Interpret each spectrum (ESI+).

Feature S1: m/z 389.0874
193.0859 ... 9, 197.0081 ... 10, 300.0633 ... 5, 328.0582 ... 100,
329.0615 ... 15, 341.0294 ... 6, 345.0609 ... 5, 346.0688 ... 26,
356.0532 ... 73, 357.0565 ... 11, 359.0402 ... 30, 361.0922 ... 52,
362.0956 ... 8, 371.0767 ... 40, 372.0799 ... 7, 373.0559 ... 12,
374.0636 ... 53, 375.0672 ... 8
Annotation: Ion C19H17O9+, likely [M+H]+ of C19H16O9; structure open. Class: Flavonoids. Estimated probability 0.99.
Annotated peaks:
  373.0559 C18H13O9+ (CH4 lost)
  371.0767 C19H15O8+ (H2O lost)
  361.0922 C18H17O8+ (CO lost)
  359.0402 C17H11O9+ (C2H6 lost)
  345.0609 C17H13O8+ (C2H4O lost)
  341.0294 C17H9O8+ (C2H8O lost)
  197.0081 C8H5O6+
  193.0859 C11H13O3+

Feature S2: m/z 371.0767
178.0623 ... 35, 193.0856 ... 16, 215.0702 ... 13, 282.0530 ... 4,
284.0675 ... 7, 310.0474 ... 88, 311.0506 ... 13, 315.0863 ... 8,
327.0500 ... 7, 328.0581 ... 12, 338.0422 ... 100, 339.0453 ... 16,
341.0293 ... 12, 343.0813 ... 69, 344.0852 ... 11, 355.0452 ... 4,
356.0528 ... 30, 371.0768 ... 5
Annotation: Ion C19H15O8+, likely [M+H]+ of C19H14O8; structure open. Estimated probability 0.90.
Annotated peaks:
  371.0768 C19H15O8+ (precursor)
  355.0452 C18H11O8+ (CH4 lost)
  343.0813 C18H15O7+ (CO lost)
  341.0293 C17H9O8+ (C2H6 lost)
  327.0500 C17H11O7+ (C2H4O lost)
  315.0863 C17H15O6+ (C2O2 lost)
  215.0702 C13H11O3+

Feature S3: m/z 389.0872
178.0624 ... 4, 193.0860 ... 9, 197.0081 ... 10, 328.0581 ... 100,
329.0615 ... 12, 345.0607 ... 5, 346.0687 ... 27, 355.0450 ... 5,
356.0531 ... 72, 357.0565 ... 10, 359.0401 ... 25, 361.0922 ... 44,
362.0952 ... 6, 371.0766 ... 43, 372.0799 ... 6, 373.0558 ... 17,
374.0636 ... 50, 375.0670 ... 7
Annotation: Ion C19H17O9+, likely [M+H]+ of C19H16O9; structure open. Class: Flavonoids. Estimated probability 0.99.
Annotated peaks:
  373.0558 C18H13O9+ (CH4 lost)
  371.0766 C19H15O8+ (H2O lost)
  361.0922 C18H17O8+ (CO lost)
  359.0401 C17H11O9+ (C2H6 lost)
  355.0450 C18H11O8+ (CH6O lost)
  345.0607 C17H13O8+ (C2H4O lost)
  197.0081 C8H5O6+
  193.0860 C11H13O3+

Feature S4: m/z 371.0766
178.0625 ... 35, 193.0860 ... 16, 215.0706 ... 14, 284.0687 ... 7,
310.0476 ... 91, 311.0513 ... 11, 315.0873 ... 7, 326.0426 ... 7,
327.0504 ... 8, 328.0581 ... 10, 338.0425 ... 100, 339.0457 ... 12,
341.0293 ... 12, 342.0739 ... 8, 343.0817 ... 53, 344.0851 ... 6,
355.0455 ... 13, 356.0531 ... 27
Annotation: Ion C19H15O8+, likely [M+H]+ of C19H14O8; structure open. Estimated probability 0.90.
Annotated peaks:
  355.0455 C18H11O8+ (CH4 lost)
  343.0817 C18H15O7+ (CO lost)
  341.0293 C17H9O8+ (C2H6 lost)
  327.0504 C17H11O7+ (C2H4O lost)
  315.0873 C17H15O6+ (C2O2 lost)
  215.0706 C13H11O3+

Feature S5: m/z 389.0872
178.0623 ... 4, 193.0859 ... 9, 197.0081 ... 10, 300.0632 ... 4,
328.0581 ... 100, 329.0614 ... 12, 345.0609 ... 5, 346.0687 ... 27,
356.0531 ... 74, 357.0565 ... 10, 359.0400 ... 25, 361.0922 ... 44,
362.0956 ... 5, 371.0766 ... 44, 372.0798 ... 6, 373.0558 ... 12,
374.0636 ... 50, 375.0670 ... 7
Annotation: Ion C19H17O9+, likely [M+H]+ of C19H16O9; structure open. Class: Flavonoids. Estimated probability 0.99.
Annotated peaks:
  373.0558 C18H13O9+ (CH4 lost)
  371.0766 C19H15O8+ (H2O lost)
  361.0922 C18H17O8+ (CO lost)
  359.0400 C17H11O9+ (C2H6 lost)
  345.0609 C17H13O8+ (C2H4O lost)
  197.0081 C8H5O6+
  193.0859 C11H13O3+

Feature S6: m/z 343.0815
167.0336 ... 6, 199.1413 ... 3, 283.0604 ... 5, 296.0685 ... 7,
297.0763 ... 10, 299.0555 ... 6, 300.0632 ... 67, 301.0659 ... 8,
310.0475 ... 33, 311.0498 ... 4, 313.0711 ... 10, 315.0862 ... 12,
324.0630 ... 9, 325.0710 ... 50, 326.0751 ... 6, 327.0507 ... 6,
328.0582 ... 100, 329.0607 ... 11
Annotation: Composition C18H15O7+; not identified further. Estimated probability 0.99.
Annotated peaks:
  327.0507 C17H11O7+ (CH4 lost)
  325.0710 C18H13O6+ (H2O lost)
  315.0862 C17H15O6+ (CO lost)
  313.0711 C17H13O6+ (CH2O lost)
  299.0555 C16H11O6+ (C2H4O lost)
  297.0763 C17H13O5+ (CH2O2 lost)
  283.0604 C16H11O5+ (C2H4O2 lost)
  167.0336 C8H7O4+

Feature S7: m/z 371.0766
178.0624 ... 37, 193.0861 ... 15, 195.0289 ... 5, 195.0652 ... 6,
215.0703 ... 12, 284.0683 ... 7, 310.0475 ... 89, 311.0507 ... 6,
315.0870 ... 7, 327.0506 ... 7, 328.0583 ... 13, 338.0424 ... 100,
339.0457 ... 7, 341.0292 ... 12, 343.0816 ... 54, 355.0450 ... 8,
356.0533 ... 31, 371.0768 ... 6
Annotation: Ion C19H15O8+, likely [M+H]+ of C19H14O8; structure open. Estimated probability 0.90.
Annotated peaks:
  371.0768 C19H15O8+ (precursor)
  355.0450 C18H11O8+ (CH4 lost)
  343.0816 C18H15O7+ (CO lost)
  341.0292 C17H9O8+ (C2H6 lost)
  327.0506 C17H11O7+ (C2H4O lost)
  315.0870 C17H15O6+ (C2O2 lost)
  215.0703 C13H11O3+
  195.0289 C9H7O5+

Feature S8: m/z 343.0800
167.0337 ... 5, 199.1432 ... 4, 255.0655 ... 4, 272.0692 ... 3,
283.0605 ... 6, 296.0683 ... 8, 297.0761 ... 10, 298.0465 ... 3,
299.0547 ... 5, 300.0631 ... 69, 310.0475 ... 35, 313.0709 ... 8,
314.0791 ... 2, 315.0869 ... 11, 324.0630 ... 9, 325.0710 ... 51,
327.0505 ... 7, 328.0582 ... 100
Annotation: Ion C18H15O7+, likely [M+H]+ of C18H14O7; structure open. Estimated probability 0.76.
Annotated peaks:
  327.0505 C17H11O7+ (CH4 lost)
  325.0710 C18H13O6+ (H2O lost)
  315.0869 C17H15O6+ (CO lost)
  313.0709 C17H13O6+ (CH2O lost)
  299.0547 C16H11O6+ (C2H4O lost)
  297.0761 C17H13O5+ (CH2O2 lost)
  283.0605 C16H11O5+ (C2H4O2 lost)
  167.0337 C8H7O4+

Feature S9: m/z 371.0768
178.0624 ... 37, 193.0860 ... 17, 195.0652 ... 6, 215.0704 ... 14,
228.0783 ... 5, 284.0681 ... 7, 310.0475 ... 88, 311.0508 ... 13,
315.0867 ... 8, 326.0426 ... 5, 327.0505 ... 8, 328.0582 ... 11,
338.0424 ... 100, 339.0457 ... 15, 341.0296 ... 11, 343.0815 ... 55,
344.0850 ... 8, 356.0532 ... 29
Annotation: Ion C19H15O8+, likely [M+H]+ of C19H14O8; structure open. Estimated probability 0.90.
Annotated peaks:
  343.0815 C18H15O7+ (CO lost)
  341.0296 C17H9O8+ (C2H6 lost)
  327.0505 C17H11O7+ (C2H4O lost)
  315.0867 C17H15O6+ (C2O2 lost)
  215.0704 C13H11O3+

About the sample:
Mass spectrometer: LTQ Orbitrap
Sample: extract: 75% methanol with 0.1% formic acid; material: polyphenol standard compound; run type: standard
Study: MSn study of polyphenol standards
Accession: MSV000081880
